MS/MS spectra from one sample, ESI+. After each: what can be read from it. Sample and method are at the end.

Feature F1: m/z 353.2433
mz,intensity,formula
126.128,18,C8H16N+
154.086,17,
166.123,70,C10H16NO+ (C9H17NO3 lost)
200.143,31,
214.159,30,
242.154,46,C16H20NO+ (C3H13NO3 lost)
260.164,46,C16H22NO2+ (C3H11NO2 lost)
317.222,55,C19H29N2O2+ (2 H2O lost)
335.233,100,C19H31N2O3+ (H2O lost)
353.245,79,C19H33N2O4+ (precursor)
Best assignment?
Ion formula C19H33N2O4+; adduct and structure open. (p = 0.99). Eluted at 4.3 min.

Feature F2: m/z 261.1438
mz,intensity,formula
84.045,36,C4H6NO+ (C7H15NO4 lost)
86.097,100,C5H12N+ (C6H9NO5 lost)
130.050,17,C5H8NO3+ (C6H13NO2 lost)
132.102,70,C6H14NO2+ (C5H7NO3 lost)
142.050,4,C6H8NO3+ (C5H13NO2 lost)
198.112,19,C10H16NO3+ (CH5NO2 lost)
215.142,4,
237.908,7,
243.135,5,C11H19N2O4+ (H2O lost)
244.118,16,C11H18NO5+ (NH3 lost)
Identity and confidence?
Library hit: gamma-Glutamylleucine; C11H20N2O5; [M+H]+; CC(C)CC(NC(=O)CCC(N)C(=O)O)C(=O)O. Stereochemistry is not determined. Eluted at 2.5 min.

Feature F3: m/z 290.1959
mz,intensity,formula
85.065,78,C5H9O+
99.044,31,C5H7O2+ (C9H21NO3 lost)
119.086,74,C9H11+ (C5H17NO5 lost)
127.075,32,C7H11O2+ (C7H17NO3 lost)
137.096,84,C9H13O+ (C5H15NO4 lost)
161.132,29,C12H17+ (C2H11NO5 lost)
207.138,72,C13H19O2+ (CH9NO3 lost)
225.148,61,C13H21O3+ (CH7NO2 lost)
254.175,71,C14H24NO3+ (2 H2O lost)
272.186,100,C14H26NO4+ (H2O lost)
Best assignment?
Ion formula C14H28NO5+; adduct and structure open. (p = 0.99). Eluted at 2.5 min.

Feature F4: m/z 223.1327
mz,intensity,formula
97.065,25,C6H9O+ (C7H10O2 lost)
109.065,62,C7H9O+ (C6H10O2 lost)
135.117,32,C10H15+ (C3H4O3 lost)
145.101,30,C11H13+ (C2H6O3 lost)
149.096,31,C10H13O+ (C3H6O2 lost)
159.117,39,C12H15+ (CH2O2 + H2O lost)
163.112,68,C11H15O+ (C2H4O2 lost)
177.127,41,C12H17O+ (CH2O2 lost)
205.122,61,
223.133,100,C13H19O3+ (precursor)
What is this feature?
Ion formula C13H19O3+; adduct and structure open. (p = 1.00). Eluted at 4.2 min.

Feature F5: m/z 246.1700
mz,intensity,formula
85.029,100,C4H5O2+ (C8H19NO2 lost)
86.097,4,
126.055,4,
176.972,4,
183.102,6,C10H15O3+ (C2H9NO lost)
185.084,6,
187.097,21,C9H15O4+ (C3H9N lost)
200.107,8,
228.102,24,
246.170,36,C12H24NO4+ (precursor)
Annotation?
Ion formula C12H24NO4+; adduct and structure open. (p = 0.97). Eluted at 3.1 min.

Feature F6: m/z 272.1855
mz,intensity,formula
87.045,7,C4H7O2+ (C10H19NO2 lost)
98.060,8,C5H8NO+ (C9H18O3 lost)
101.060,18,C5H9O2+ (C9H17NO2 lost)
104.071,7,C4H10NO2+ (C10H16O2 lost)
140.107,16,C8H14NO+ (C6H12O3 lost)
168.102,13,C9H14NO2+ (C5H12O2 lost)
204.123,100,C9H18NO4+ (C5H8 lost)
236.164,8,C14H22NO2+ (2 H2O lost)
254.174,7,
272.186,42,C14H26NO4+ (precursor)
Which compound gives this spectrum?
Tentative composition C14H26NO4+. (p = 0.80). Eluted at 3.4 min.

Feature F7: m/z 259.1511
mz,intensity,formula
107.086,1,
119.086,1,
151.073,20,
165.088,100,C6H9N6+ (C3H10O3 lost)
195.099,46,C7H11N6O+ (C2H8O2 lost)
197.114,1,
199.112,1,
213.127,1,
227.125,13,C8H15N6O2+ (CH4O lost)
241.123,2,
Best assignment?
C9H19N6O3+; most likely C9H18N6O3 as [M+H]+. No structure assigned. Likely class: Triazines. (p = 0.97). Eluted at 2.9 min.
Structure candidates for C9H18N6O3 [M+H]+, most likely first: COCNc1nc(NCOC)nc(NCOC)n1 0.45; COCNc1nc(N)nc(N(COC)COC)n1 0.24; not listed 0.31

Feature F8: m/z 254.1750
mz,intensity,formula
81.070,9,C6H9+ (C8H15NO3 lost)
84.045,21,C4H6NO+ (C10H18O2 lost)
85.065,100,C5H9O+ (C9H15NO2 lost)
107.086,18,C8H11+ (C6H13NO3 lost)
117.055,14,C5H9O3+ (C9H15N lost)
124.076,12,C7H10NO+ (C7H14O2 lost)
154.086,93,C8H12NO2+ (C6H12O lost)
236.129,10,
236.164,55,C14H22NO2+ (H2O lost)
254.174,42,C14H24NO3+ (precursor)
What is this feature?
Ion formula C14H24NO3+; adduct and structure open. (p = 0.99). Eluted at 4.0 min.

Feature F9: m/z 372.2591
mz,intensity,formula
89.060,100,C4H9O2+
133.086,83,C6H13O3+
177.112,19,C8H17O4+ (C8H21NO4 lost)
221.139,5,
239.149,5,C10H23O6+ (C6H15NO2 lost)
283.176,6,C12H27O7+ (C4H11NO lost)
327.201,72,C14H31O8+ (C2H7N lost)
331.122,3,
337.130,4,
372.260,3,C16H38NO8+ (precursor)
Identity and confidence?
C16H38NO8+; most likely C16H34O8 as [M+NH4]+. No structure assigned. (p = 0.95). Eluted at 3.2 min.
Structure candidates for C16H34O8 [M+NH4]+, most likely first: CCOCCOCCOCCOCCOCCOCCOCCO 0.20; not listed 0.80

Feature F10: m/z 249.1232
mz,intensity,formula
119.086,2,
175.112,1,
188.094,4,
189.091,2,
189.127,2,
203.119,7,C12H15N2O+ (CH2O2 lost)
203.144,2,
216.090,8,
231.113,100,C13H15N2O2+ (H2O lost)
249.124,50,C13H17N2O3+ (precursor)
Which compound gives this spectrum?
C13H17N2O3+; most likely C13H16N2O3 as [M+H]+. No structure assigned. (p = 0.73). Eluted at 2.9 min.
Structure candidates for C13H16N2O3 [M+H]+, most likely first: CC1=C(N2CC2)C(=O)C(CCO)=C(N2CC2)C1=O 0.07; Cc1c(CO)c2c(n1C)C(=O)C=C(N(C)C)C2=O 0.07; not listed 0.86

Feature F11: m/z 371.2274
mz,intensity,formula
87.044,4,C4H7O2+
89.060,100,C4H9O2+
109.065,2,
133.086,52,C6H13O3+
149.096,2,
177.112,10,C8H17O4+ (C8H18O5 lost)
What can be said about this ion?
Octaethylene glycol, OCCOCCOCCOCCOCCOCCOCCOCCO; C16H34O9, [M+H]+. No standard was run. Likely class: Organooxygen compounds. (p = 0.92). Eluted at 3.5 min.
Structure candidates for C16H34O9 [M+H]+, most likely first: Octaethylene glycol, OCCOCCOCCOCCOCCOCCOCCOCCO 0.92; not listed 0.08

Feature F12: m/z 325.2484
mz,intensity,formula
81.070,9,C6H9+
85.065,10,C5H9O+
109.065,10,C7H9O+
114.092,100,C6H12NO+
127.076,11,C7H11O2+ (C11H22N2O lost)
131.118,90,C6H15N2O+ (C12H18O2 lost)
199.180,15,C11H23N2O+ (C7H10O2 lost)
209.117,8,C12H17O3+ (C6H16N2 lost)
257.186,23,C13H25N2O3+ (C5H8 lost)
325.249,73,C18H33N2O3+ (precursor)
What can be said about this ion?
Ion formula C18H33N2O3+; adduct and structure open. (p = 1.00). Eluted at 4.2 min.

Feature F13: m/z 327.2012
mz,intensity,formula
87.045,4,C4H7O2+
89.060,100,C4H9O2+
114.092,10,
119.086,3,
131.118,7,
133.086,60,C6H13O3+ (C8H18O5 lost)
177.112,11,C8H17O4+ (C6H14O4 lost)
203.107,3,
215.176,3,
239.148,3,
Best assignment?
heptaethylene glycol, OCCOCCOCCOCCOCCOCCOCCO; C14H30O8, [M+H]+. No standard was run. Likely class: Organooxygen compounds. (p = 0.95). Eluted at 3.2 min.
Structure candidates for C14H30O8 [M+H]+, most likely first: heptaethylene glycol, OCCOCCOCCOCCOCCOCCOCCO 0.95; not listed 0.05

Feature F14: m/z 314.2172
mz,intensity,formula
89.060,71,C4H9O2+
103.076,100,C5H11O2+
133.086,50,C6H13O3+ (C7H19NO4 lost)
147.101,25,C7H15O3+ (C6H17NO4 lost)
177.112,10,
233.117,6,
261.112,5,
279.123,6,
297.138,8,
297.191,52,C13H29O7+ (NH3 lost)
Annotation?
C13H32NO7+; most likely C13H28O7 as [M+NH4]+. No structure assigned. (p = 0.97). Eluted at 3.6 min.
Structure candidates for C13H28O7 [M+NH4]+, most likely first: hexaethylene glycol monomethyl ether, COCCOCCOCCOCCOCCOCCO 0.46; not listed 0.54

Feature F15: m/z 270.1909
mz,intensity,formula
85.065,14,C5H9O+ (C6H19NO5 lost)
89.060,73,C4H9O2+ (C7H19NO4 lost)
103.076,100,C5H11O2+ (C6H17NO4 lost)
124.076,4,
133.086,51,C6H13O3+ (C5H15NO3 lost)
147.102,34,C7H15O3+ (C4H13NO3 lost)
177.112,7,C8H17O4+ (C3H11NO2 lost)
234.149,6,
252.160,4,
253.165,74,C11H25O6+ (NH3 lost)
Which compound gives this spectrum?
2,5,8,11,14-Pentaoxahexadecan-16-ol, COCCOCCOCCOCCOCCO; C11H24O6, [M+NH4]+. No standard was run. Likely class: Organooxygen compounds. (p = 0.94). Eluted at 3.2 min.
Structure candidates for C11H24O6 [M+NH4]+, most likely first: 2,5,8,11,14-Pentaoxahexadecan-16-ol, COCCOCCOCCOCCOCCO 0.94; not listed 0.06

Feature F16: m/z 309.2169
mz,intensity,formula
85.065,100,C5H9O+
136.076,38,C8H10NO+ (C9H19NO2 lost)
162.091,23,C10H12NO+ (C7H17NO2 lost)
164.070,21,C9H10NO2+ (C8H19NO lost)
165.103,22,C9H13N2O+ (C8H16O2 lost)
181.134,39,C10H17N2O+ (C7H12O2 lost)
209.128,20,C11H17N2O2+ (C6H12O lost)
246.149,20,C15H20NO2+ (C2H9NO lost)
291.206,27,C17H27N2O2+ (H2O lost)
309.219,48,C17H29N2O3+ (precursor)
Identity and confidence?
C17H29N2O3+; most likely C17H28N2O3 as [M+H]+. No structure assigned. (p = 0.75). Eluted at 3.4 min.

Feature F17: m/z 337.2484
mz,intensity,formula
80.948,2,
150.128,2,C10H16N+ (C9H17NO3 lost)
168.138,29,C10H18NO+ (C9H15NO2 lost)
194.154,2,C12H20NO+ (C7H13NO2 lost)
202.159,2,C14H20N+ (C5H13NO3 lost)
220.170,2,C14H22NO+ (C5H11NO2 lost)
244.170,3,C16H22NO+ (C3H11NO2 lost)
319.162,2,
319.238,30,C19H31N2O2+ (H2O lost)
337.249,100,C19H33N2O3+ (precursor)
Identity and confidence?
Ion formula C19H33N2O3+; adduct and structure open. (p = 0.99). Eluted at 3.5 min.

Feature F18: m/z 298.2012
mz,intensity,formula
81.071,19,C6H9+
85.065,23,C5H9O+
87.045,32,C4H7O2+
103.076,26,C5H11O2+ (C11H17NO2 lost)
104.071,100,C4H10NO2+ (C12H18O2 lost)
109.065,22,C7H9O+ (C9H19NO3 lost)
117.055,75,C5H9O3+ (C11H19NO lost)
127.075,45,C7H11O2+ (C9H17NO2 lost)
230.139,37,C11H20NO4+ (C5H8 lost)
298.203,89,C16H28NO4+ (precursor)
What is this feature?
Ion formula C16H28NO4+; adduct and structure open. (p = 0.99). Eluted at 4.2 min.

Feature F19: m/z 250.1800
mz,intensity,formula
84.081,1,
91.055,38,C7H7+ (C8H17NO2 lost)
121.101,2,C9H13+ (C6H11NO2 lost)
158.118,16,C8H16NO2+ (C7H8 lost)
204.102,1,
204.139,1,
226.924,2,
232.098,2,
232.132,4,
250.180,100,C15H24NO2+ (precursor)
Best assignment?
C15H24NO2+; most likely C15H24NO2 as [M]+. No structure assigned. (p = 0.87). Eluted at 3.6 min.
Structure candidates, most likely first: C[N+](C)(CCCCCC(=O)O)Cc1ccccc1 as [M]+ (in silico) 0.21; 8-(benzylamino)octanoic acid, O=C(O)CCCCCCCNCc1ccccc1 as [M+H]+ 0.03; not listed 0.76

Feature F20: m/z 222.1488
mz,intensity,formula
99.044,7,C5H7O2+ (C8H13N lost)
106.065,6,C7H8N+ (C6H12O2 lost)
108.081,17,C7H10N+ (C6H10O2 lost)
122.097,8,C8H12N+ (C5H8O2 lost)
150.091,33,C9H12NO+ (C4H8O lost)
179.107,7,C11H15O2+ (C2H5N lost)
194.154,7,C12H20NO+ (CO lost)
204.138,8,C13H18NO+ (H2O lost)
205.122,4,C13H17O2+ (NH3 lost)
222.149,100,C13H20NO2+ (precursor)
Annotation?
Ion formula C13H20NO2+; adduct and structure open. (p = 1.00). Eluted at 3.5 min.

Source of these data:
Source given for the study: environmental samples
MS platform: Q Exactive
Preparation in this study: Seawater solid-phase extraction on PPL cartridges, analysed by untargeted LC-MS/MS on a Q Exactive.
Material: coastal sea water DOM
Extract: PPL solid-phase extraction
Dataset: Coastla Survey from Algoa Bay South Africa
